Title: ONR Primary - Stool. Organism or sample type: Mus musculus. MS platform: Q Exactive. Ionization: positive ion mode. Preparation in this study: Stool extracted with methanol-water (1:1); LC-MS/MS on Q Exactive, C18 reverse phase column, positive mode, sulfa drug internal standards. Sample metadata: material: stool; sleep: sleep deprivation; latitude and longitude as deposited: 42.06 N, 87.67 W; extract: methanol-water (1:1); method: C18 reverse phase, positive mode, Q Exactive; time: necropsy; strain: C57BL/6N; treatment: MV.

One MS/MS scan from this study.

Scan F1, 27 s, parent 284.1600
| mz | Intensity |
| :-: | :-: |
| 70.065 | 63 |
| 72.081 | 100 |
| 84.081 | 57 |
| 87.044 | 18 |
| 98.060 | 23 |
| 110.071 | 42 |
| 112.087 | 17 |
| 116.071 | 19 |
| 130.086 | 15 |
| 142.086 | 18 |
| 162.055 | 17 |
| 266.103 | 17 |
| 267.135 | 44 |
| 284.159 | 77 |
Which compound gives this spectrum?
The ion is C13H22N3O4+. Estimated probability 0.97.
Peak formulas, by exact mass: m/z 70.065 C4H8N+; m/z 72.081 C4H10N+; m/z 84.081 C5H10N+; m/z 87.044 C4H7O2+ (loss of C9H15N3O2); m/z 98.060 C5H8NO+ (loss of C8H14N2O3); m/z 110.071 C5H8N3+ (loss of C8H14O4); m/z 112.087 C5H10N3+ (loss of C8H12O4); m/z 116.071 C5H10NO2+ (loss of C8H12N2O2); m/z 130.086 C6H12NO2+ (loss of C7H10N2O2); m/z 142.086 C7H12NO2+ (loss of C6H10N2O2); m/z 267.135 C13H19N2O4+ (loss of NH3); m/z 284.159 C13H22N3O4+ precursor
